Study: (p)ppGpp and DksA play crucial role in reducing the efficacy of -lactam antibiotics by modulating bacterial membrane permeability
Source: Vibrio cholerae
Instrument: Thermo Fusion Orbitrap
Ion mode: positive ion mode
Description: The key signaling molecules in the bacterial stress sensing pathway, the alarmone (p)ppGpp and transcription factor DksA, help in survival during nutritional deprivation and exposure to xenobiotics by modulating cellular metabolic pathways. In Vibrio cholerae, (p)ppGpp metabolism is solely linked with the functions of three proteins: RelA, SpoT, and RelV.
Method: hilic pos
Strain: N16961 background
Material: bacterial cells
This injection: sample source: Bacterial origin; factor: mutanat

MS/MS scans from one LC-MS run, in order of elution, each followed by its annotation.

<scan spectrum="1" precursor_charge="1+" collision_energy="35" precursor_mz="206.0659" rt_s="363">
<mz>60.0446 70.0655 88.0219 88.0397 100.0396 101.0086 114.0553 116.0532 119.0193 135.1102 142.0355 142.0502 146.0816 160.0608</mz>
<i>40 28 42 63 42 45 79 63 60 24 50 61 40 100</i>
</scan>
The ion is C7H12NO6+. Estimated probability 0.93.
Peaks: m/z 60.0446 C2H6NO+ (C5H6O5 lost) | m/z 70.0655 C4H8N+ (C3H4O6 lost) | m/z 88.0397 C3H6NO2+ (C4H6O4 lost) | m/z 100.0396 C4H6NO2+ (C3H6O4 lost) | m/z 114.0553 C5H8NO2+ (C2H4O4 lost) | m/z 142.0355 C2H8NO6+ (C5H4 lost) | m/z 142.0502 C6H8NO3+ (CH2O2 + H2O lost) | m/z 160.0608 C6H10NO4+ (CH2O2 lost)

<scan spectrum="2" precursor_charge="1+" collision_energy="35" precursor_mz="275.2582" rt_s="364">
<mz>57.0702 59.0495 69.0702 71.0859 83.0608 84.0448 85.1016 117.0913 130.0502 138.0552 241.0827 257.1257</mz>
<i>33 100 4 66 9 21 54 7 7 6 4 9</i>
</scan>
Ion C16H35O3+, likely [M+H]+ of C16H34O3; structure open. Estimated probability 0.96.
Chance of each structure for C16H34O3 [M+H]+: 1-(1-decoxypropan-2-yloxy)propan-2-ol, CCCCCCCCCCOCC(C)OCC(C)O, p=0.11 | CC(C)CCCC(C)CCOCC(C)OCC(C)O (in silico), p=0.08 | none of these, p=0.81
Peaks: m/z 57.0702 C4H9+ | m/z 59.0495 C3H7O+ | m/z 69.0702 C5H9+ | m/z 71.0859 C5H11+ | m/z 85.1016 C6H13+ (C10H22O3 lost) | m/z 117.0913 C6H13O2+ (C10H22O lost)

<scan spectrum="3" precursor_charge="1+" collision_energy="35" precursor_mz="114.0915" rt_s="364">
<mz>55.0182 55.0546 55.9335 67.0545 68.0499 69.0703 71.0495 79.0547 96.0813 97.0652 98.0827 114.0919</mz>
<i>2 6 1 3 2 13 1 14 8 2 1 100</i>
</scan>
The ion is C6H12NO+. Estimated probability 1.00.
Peaks: m/z 55.0182 C3H3O+ (C3H9N lost) | m/z 55.0546 C4H7+ (C2H5NO lost) | m/z 67.0545 C5H7+ (CH5NO lost) | m/z 68.0499 C4H6N+ (C2H6O lost) | m/z 69.0703 C5H9+ (CH3NO lost) | m/z 71.0495 C4H7O+ (C2H5N lost) | m/z 79.0547 C6H7+ (H2O + NH3 lost) | m/z 96.0813 C6H10N+ (H2O lost) | m/z 97.0652 C6H9O+ (NH3 lost) | m/z 114.0919 C6H12NO+ precursor

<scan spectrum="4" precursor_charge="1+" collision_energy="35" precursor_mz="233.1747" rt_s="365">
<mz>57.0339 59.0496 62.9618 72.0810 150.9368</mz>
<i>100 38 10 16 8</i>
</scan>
The ion is C12H25O4+. Estimated probability 0.90.
Chance of each structure: Tetrapropylene glycol, CC(O)COC(C)COC(C)COC(C)CO as [M+H-H2O]+, p=0.04 | CC(O)COC(C)COCC(C)OCC(C)O as [M+H-H2O]+, p=0.03 | CC=COCC(C)OCC(C)OCC(C)O as [M+H]+, p=0.03 | none of these, p=0.90
Peaks: m/z 57.0339 C3H5O+ (C9H20O3 lost) | m/z 59.0496 C3H7O+ (C9H18O3 lost)

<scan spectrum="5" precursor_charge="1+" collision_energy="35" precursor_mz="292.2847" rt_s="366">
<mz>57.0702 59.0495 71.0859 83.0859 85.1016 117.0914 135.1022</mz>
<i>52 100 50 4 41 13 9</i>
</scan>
Ion C16H38NO3+, likely [M+NH4]+ of C16H34O3; structure open. Estimated probability 0.95.
Peaks: m/z 57.0702 C4H9+ | m/z 59.0495 C3H7O+ | m/z 71.0859 C5H11+ | m/z 83.0859 C6H11+ | m/z 85.1016 C6H13+ | m/z 117.0914 C6H13O2+ (C10H25NO lost) | m/z 135.1022 C6H15O3+ (C10H23N lost)

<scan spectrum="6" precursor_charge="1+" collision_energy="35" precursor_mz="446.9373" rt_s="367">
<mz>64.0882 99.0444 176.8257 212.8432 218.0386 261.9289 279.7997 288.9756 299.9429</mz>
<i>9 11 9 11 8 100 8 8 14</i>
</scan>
Unassigned.

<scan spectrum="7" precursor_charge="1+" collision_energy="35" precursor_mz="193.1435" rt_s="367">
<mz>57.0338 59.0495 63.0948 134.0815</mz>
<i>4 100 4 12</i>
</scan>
Ion C9H21O4+, likely [M+H]+ of C9H20O4; structure open. Estimated probability 0.94.
Chance of each structure for C9H20O4 [M+H]+: 2-[2-(2-hydroxypropoxy)propoxy]propan-1-ol, CC(O)COC(C)COC(C)CO, p=0.15 | 3-[3-(3-hydroxypropoxy)propoxy]propan-1-ol, OCCCOCCCOCCCO, p=0.07 | 1-[2-(2-hydroxypropoxy)propoxy]propan-2-ol, CC(O)COCC(C)OCC(C)O, p=0.04 | none of these, p=0.74
Peaks: m/z 57.0338 C3H5O+ (C6H16O3 lost) | m/z 59.0495 C3H7O+ (C6H14O3 lost)

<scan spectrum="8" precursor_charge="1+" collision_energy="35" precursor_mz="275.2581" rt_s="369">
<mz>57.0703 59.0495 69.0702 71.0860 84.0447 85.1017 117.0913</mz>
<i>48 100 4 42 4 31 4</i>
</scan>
Ion C16H35O3+, likely [M+H]+ of C16H34O3; structure open. Estimated probability 0.98.
Chance of each structure for C16H34O3 [M+H]+: 1-(1-decoxypropan-2-yloxy)propan-2-ol, CCCCCCCCCCOCC(C)OCC(C)O, p=0.11 | CC(C)CCCC(C)CCOCC(C)OCC(C)O (in silico), p=0.08 | none of these, p=0.81
Peaks: m/z 57.0703 C4H9+ | m/z 59.0495 C3H7O+ | m/z 69.0702 C5H9+ | m/z 71.0860 C5H11+ | m/z 85.1017 C6H13+ (C10H22O3 lost) | m/z 117.0913 C6H13O2+ (C10H22O lost)

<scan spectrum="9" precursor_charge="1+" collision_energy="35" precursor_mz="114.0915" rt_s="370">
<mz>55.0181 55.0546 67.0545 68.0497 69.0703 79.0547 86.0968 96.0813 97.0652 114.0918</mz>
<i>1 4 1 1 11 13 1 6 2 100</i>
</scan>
The ion is C6H12NO+. Estimated probability 1.00.
Peaks: m/z 55.0181 C3H3O+ (C3H9N lost) | m/z 55.0546 C4H7+ (C2H5NO lost) | m/z 67.0545 C5H7+ (CH5NO lost) | m/z 68.0497 C4H6N+ (C2H6O lost) | m/z 69.0703 C5H9+ (CH3NO lost) | m/z 79.0547 C6H7+ (H2O + NH3 lost) | m/z 86.0968 C5H12N+ (CO lost) | m/z 96.0813 C6H10N+ (H2O lost) | m/z 97.0652 C6H9O+ (NH3 lost) | m/z 114.0918 C6H12NO+ precursor

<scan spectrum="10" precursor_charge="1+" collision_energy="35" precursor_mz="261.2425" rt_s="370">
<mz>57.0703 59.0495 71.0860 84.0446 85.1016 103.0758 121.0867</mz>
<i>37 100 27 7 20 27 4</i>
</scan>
Ion C15H33O3+, likely [M+H]+ of C15H32O3; structure open. Estimated probability 0.96.
Chance of each structure for C15H32O3 [M+H]+: 1-[2-(2-methoxyethoxy)ethoxy]decane, CCCCCCCCCCOCCOCCOC, p=0.45 | none of these, p=0.55
Peaks: m/z 57.0703 C4H9+ | m/z 59.0495 C3H7O+ | m/z 71.0860 C5H11+ (C10H22O3 lost) | m/z 85.1016 C6H13+ (C9H20O3 lost) | m/z 103.0758 C5H11O2+ (C10H22O lost) | m/z 121.0867 C5H13O3+ (C10H20 lost)

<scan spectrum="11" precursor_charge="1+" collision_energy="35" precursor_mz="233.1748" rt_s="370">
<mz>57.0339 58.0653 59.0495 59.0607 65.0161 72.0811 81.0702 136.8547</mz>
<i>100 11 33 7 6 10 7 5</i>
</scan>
The ion is C12H25O4+. Estimated probability 0.98.
Chance of each structure: C=CCOCC(C)OCC(C)OCC(C)O as [M+H]+, p=0.05 | Tetrapropylene glycol, CC(O)COC(C)COC(C)COC(C)CO as [M+H-H2O]+, p=0.05 | none of these, p=0.90
Peaks: m/z 57.0339 C3H5O+ (C9H20O3 lost) | m/z 59.0495 C3H7O+ (C9H18O3 lost) | m/z 81.0702 C6H9+ (C6H16O4 lost)

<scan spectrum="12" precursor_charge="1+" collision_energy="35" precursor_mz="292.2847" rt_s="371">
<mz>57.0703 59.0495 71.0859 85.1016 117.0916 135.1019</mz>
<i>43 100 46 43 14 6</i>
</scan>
Ion C16H38NO3+, likely [M+NH4]+ of C16H34O3; structure open. Estimated probability 0.95.
Peaks: m/z 57.0703 C4H9+ | m/z 59.0495 C3H7O+ | m/z 71.0859 C5H11+ | m/z 85.1016 C6H13+ | m/z 117.0916 C6H13O2+ (C10H25NO lost) | m/z 135.1019 C6H15O3+ (C10H23N lost)

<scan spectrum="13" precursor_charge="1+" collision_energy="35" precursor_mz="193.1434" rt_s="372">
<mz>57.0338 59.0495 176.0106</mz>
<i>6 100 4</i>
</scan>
The ion is C9H21O4+. Estimated probability 0.94.
Chance of each structure for C9H20O4 [M+H]+: 2-[2-(2-hydroxypropoxy)propoxy]propan-1-ol, CC(O)COC(C)COC(C)CO, p=0.26 | CC(CO)OCCCOCCCO (in silico), p=0.04 | none of these, p=0.70
Peaks: m/z 57.0338 C3H5O+ (C6H16O3 lost) | m/z 59.0495 C3H7O+ (C6H14O3 lost)

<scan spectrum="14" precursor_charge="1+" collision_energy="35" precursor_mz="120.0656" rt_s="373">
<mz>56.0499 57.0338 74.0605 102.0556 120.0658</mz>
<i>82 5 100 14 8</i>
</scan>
The ion is C4H10NO3+. Likely class: Carboxylic acids and derivatives. Estimated probability 1.00.
Peaks: m/z 56.0499 C3H6N+ (CH2O2 + H2O lost) | m/z 57.0338 C3H5O+ (CH5NO2 lost) | m/z 74.0605 C3H8NO+ (CH2O2 lost) | m/z 102.0556 C4H8NO2+ (H2O lost) | m/z 120.0658 C4H10NO3+ precursor

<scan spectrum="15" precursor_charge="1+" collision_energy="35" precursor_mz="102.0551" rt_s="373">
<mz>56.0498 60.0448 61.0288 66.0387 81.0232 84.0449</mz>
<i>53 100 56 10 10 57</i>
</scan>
The ion is C4H8NO2+. Possibly formed in the source. Estimated probability 1.00.
Peaks: m/z 56.0498 C3H6N+ (CH2O2 lost) | m/z 60.0448 C2H6NO+ (C2H2O lost) | m/z 61.0288 C2H5O2+ (C2H3N lost) | m/z 84.0449 C4H6NO+ (H2O lost)

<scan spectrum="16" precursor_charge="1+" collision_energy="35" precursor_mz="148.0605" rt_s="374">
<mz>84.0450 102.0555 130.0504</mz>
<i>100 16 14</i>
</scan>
Level 2: glutamic acid | C5H9NO4 | [M+H]+ | NC(CCC(=O)O)C(=O)O.
Peaks: m/z 84.0450 C4H6NO+ (CH2O2 + H2O lost) | m/z 102.0555 C4H8NO2+ (CH2O2 lost) | m/z 130.0504 C5H8NO3+ (H2O lost)

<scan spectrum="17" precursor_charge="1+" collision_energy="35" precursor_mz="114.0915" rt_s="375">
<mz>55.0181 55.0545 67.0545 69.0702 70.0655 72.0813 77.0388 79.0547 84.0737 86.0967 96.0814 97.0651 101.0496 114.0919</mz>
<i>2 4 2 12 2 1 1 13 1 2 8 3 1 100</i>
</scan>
The ion is C6H12NO+. Estimated probability 1.00.
Peaks: m/z 55.0181 C3H3O+ (C3H9N lost) | m/z 55.0545 C4H7+ (C2H5NO lost) | m/z 67.0545 C5H7+ (CH5NO lost) | m/z 69.0702 C5H9+ (CH3NO lost) | m/z 70.0655 C4H8N+ (C2H4O lost) | m/z 72.0813 C4H10N+ (C2H2O lost) | m/z 79.0547 C6H7+ (H2O + NH3 lost) | m/z 86.0967 C5H12N+ (CO lost) | m/z 96.0814 C6H10N+ (H2O lost) | m/z 97.0651 C6H9O+ (NH3 lost) | m/z 114.0919 C6H12NO+ precursor

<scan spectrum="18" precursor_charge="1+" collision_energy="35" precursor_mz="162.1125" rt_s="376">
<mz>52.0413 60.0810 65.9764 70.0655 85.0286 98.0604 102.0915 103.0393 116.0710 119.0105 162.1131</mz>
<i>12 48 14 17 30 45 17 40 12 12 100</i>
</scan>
The ion is C7H16NO3+. Likely class: Organonitrogen compounds. Estimated probability 1.00.
Peaks: m/z 60.0810 C3H10N+ (C4H6O3 lost) | m/z 70.0655 C4H8N+ (C3H8O3 lost) | m/z 85.0286 C4H5O2+ (C3H11NO lost) | m/z 98.0604 C5H8NO+ (C2H8O2 lost) | m/z 102.0915 C5H12NO+ (C2H4O2 lost) | m/z 103.0393 C4H7O3+ (C3H9N lost) | m/z 116.0710 C5H10NO2+ (C2H6O lost) | m/z 162.1131 C7H16NO3+ precursor

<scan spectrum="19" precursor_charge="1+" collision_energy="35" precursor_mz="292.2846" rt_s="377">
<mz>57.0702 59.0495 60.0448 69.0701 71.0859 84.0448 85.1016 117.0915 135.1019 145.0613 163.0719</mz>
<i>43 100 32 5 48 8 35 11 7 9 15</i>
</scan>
The ion is C16H38NO3+. Estimated probability 0.94.
Peaks: m/z 57.0702 C4H9+ | m/z 59.0495 C3H7O+ | m/z 69.0701 C5H9+ | m/z 71.0859 C5H11+ | m/z 85.1016 C6H13+ | m/z 117.0915 C6H13O2+ (C10H25NO lost) | m/z 135.1019 C6H15O3+ (C10H23N lost)

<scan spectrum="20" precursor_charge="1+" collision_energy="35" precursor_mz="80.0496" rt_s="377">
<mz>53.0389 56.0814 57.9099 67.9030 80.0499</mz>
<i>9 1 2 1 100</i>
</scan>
The ion is C5H6N+. Estimated probability 1.00.
Peaks: m/z 53.0389 C4H5+ (HCN lost) | m/z 80.0499 C5H6N+ precursor

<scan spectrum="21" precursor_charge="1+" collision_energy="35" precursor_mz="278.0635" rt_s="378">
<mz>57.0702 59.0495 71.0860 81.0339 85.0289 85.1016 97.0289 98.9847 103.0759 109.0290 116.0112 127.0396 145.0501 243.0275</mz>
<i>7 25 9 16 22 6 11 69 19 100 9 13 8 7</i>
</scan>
Ion C6H17NO9P+, likely [M+NH4]+ of C6H13O9P; structure open. Estimated probability 0.98.
Chance of each structure for C6H13O9P [M+NH4]+: Glucose 6-phosphate, O=P(O)(O)OCC1OC(O)C(O)C(O)C1O, p=0.45 | none of these, p=0.55
Peaks: m/z 57.0702 C4H9+ | m/z 59.0495 C3H7O+ | m/z 71.0860 C5H11+ | m/z 81.0339 C5H5O+ (CH12NO8P lost) | m/z 85.0289 C4H5O2+ (C2H12NO7P lost) | m/z 85.1016 C6H13+ (H4NO9P lost) | m/z 97.0289 C5H5O2+ (CH12NO7P lost) | m/z 98.9847 H4O4P+ (C6H13NO5 lost) | m/z 103.0759 C5H11O2+ (CH6NO7P lost) | m/z 109.0290 C6H5O2+ (H12NO7P lost) | m/z 127.0396 C6H7O3+ (H10NO6P lost) | m/z 145.0501 C6H9O4+ (H8NO5P lost) | m/z 243.0275 C6H12O8P+ (H2O + NH3 lost)

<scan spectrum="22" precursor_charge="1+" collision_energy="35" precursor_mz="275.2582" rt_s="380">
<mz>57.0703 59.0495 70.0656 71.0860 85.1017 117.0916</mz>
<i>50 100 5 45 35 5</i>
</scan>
Ion C16H35O3+, likely [M+H]+ of C16H34O3; structure open. Estimated probability 0.98.
Chance of each structure for C16H34O3 [M+H]+: 1-(1-decoxypropan-2-yloxy)propan-2-ol, CCCCCCCCCCOCC(C)OCC(C)O, p=0.11 | CC(C)CCCC(C)CCOCC(C)OCC(C)O (in silico), p=0.08 | none of these, p=0.81
Peaks: m/z 57.0703 C4H9+ | m/z 59.0495 C3H7O+ | m/z 71.0860 C5H11+ | m/z 85.1017 C6H13+ (C10H22O3 lost) | m/z 117.0916 C6H13O2+ (C10H22O lost)

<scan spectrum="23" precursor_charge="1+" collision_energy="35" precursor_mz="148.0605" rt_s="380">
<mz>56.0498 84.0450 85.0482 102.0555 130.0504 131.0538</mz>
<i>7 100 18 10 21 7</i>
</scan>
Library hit: glutamic acid; C5H9NO4; [M+H]+; NC(CCC(=O)O)C(=O)O.
Peaks: m/z 56.0498 C3H6N+ (C2H4O4 lost) | m/z 84.0450 C4H6NO+ (CH2O2 + H2O lost) | m/z 102.0555 C4H8NO2+ (CH2O2 lost) | m/z 130.0504 C5H8NO3+ (H2O lost)

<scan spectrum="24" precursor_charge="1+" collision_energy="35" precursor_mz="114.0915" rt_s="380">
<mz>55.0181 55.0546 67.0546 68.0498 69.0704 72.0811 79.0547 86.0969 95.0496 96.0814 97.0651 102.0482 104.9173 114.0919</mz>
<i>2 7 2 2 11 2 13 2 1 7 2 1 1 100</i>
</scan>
The ion is C6H12NO+. Estimated probability 1.00.
Peaks: m/z 55.0181 C3H3O+ (C3H9N lost) | m/z 55.0546 C4H7+ (C2H5NO lost) | m/z 67.0546 C5H7+ (CH5NO lost) | m/z 68.0498 C4H6N+ (C2H6O lost) | m/z 69.0704 C5H9+ (CH3NO lost) | m/z 72.0811 C4H10N+ (C2H2O lost) | m/z 79.0547 C6H7+ (H2O + NH3 lost) | m/z 86.0969 C5H12N+ (CO lost) | m/z 96.0814 C6H10N+ (H2O lost) | m/z 97.0651 C6H9O+ (NH3 lost) | m/z 114.0919 C6H12NO+ precursor

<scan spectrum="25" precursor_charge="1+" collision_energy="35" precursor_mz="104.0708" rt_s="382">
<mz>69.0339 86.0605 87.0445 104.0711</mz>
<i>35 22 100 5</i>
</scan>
The ion is C4H10NO2+. Estimated probability 1.00.
Peaks: m/z 69.0339 C4H5O+ (H2O + NH3 lost) | m/z 86.0605 C4H8NO+ (H2O lost) | m/z 87.0445 C4H7O2+ (NH3 lost) | m/z 104.0711 C4H10NO2+ precursor

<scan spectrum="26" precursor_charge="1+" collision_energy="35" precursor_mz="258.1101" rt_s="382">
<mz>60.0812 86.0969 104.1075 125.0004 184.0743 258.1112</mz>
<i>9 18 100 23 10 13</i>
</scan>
No annotation.

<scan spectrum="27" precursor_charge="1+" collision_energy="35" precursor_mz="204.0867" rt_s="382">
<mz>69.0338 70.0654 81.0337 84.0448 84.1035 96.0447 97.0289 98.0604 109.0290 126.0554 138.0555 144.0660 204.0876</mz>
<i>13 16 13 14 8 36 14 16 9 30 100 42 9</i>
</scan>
N-acetylglucosamine, C8H15NO6, [M+H-H2O]+, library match (level 2). SMILES CC(O)=NC1C(O)OC(CO)C(O)C1O Ambiguous: N-Acetyl-D-Mannosamine (CC(=O)NC(C=O)C(O)C(O)C(O)CO) fits too.
Peaks: m/z 69.0338 C4H5O+ (C4H9NO4 lost) | m/z 70.0654 C4H8N+ (C4H6O5 lost) | m/z 81.0337 C5H5O+ (C3H9NO4 lost) | m/z 84.0448 C4H6NO+ (C4H8O4 lost) | m/z 96.0447 C5H6NO+ (C3H8O4 lost) | m/z 97.0289 C5H5O2+ (C3H9NO3 lost) | m/z 98.0604 C5H8NO+ (C3H6O4 lost) | m/z 109.0290 C6H5O2+ (C2H9NO3 lost) | m/z 126.0554 C6H8NO2+ (C2H6O3 lost) | m/z 138.0555 C7H8NO2+ (CH6O3 lost) | m/z 144.0660 C6H10NO3+ (C2H4O2 lost) | m/z 204.0876 C8H14NO5+ precursor

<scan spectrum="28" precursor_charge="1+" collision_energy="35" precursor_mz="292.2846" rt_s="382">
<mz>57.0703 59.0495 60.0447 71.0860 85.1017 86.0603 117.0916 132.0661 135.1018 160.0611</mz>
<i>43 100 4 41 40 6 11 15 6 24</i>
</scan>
Ion C16H38NO3+, likely [M+NH4]+ of C16H34O3; structure open. Estimated probability 0.94.
Peaks: m/z 57.0703 C4H9+ | m/z 59.0495 C3H7O+ | m/z 71.0860 C5H11+ | m/z 85.1017 C6H13+ | m/z 117.0916 C6H13O2+ (C10H25NO lost) | m/z 135.1018 C6H15O3+ (C10H23N lost)

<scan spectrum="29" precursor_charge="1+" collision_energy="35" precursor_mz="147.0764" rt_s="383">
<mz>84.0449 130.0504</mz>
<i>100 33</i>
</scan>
Level 2: Glutamine | C5H10N2O3 | [M+H]+ | N=C(O)CCC(N)C(=O)O.
Peaks: m/z 84.0449 C4H6NO+ (CH5NO2 lost) | m/z 130.0504 C5H8NO3+ (NH3 lost)

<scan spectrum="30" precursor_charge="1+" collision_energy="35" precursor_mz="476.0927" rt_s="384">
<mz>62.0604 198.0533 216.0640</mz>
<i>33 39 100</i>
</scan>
Unknown.

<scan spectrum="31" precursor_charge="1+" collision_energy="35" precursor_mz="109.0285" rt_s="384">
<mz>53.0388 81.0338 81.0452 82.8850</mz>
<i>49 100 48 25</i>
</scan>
The ion is C6H5O2+. Estimated probability 1.00.
Peaks: m/z 53.0388 C4H5+ (C2O2 lost) | m/z 81.0338 C5H5O+ (CO lost)

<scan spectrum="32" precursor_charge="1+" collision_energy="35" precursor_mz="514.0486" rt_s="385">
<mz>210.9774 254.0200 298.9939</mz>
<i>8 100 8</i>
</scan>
No annotation.

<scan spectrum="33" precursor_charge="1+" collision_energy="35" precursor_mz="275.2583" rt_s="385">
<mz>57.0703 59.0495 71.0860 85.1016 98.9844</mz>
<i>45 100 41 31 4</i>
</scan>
Ion C16H35O3+, likely [M+H]+ of C16H34O3; structure open. Estimated probability 0.99.
Chance of each structure for C16H34O3 [M+H]+: 1-(1-decoxypropan-2-yloxy)propan-2-ol, CCCCCCCCCCOCC(C)OCC(C)O, p=0.11 | CC(C)CCCC(C)CCOCC(C)OCC(C)O (in silico), p=0.08 | none of these, p=0.81
Peaks: m/z 57.0703 C4H9+ | m/z 59.0495 C3H7O+ | m/z 71.0860 C5H11+ | m/z 85.1016 C6H13+ (C10H22O3 lost)
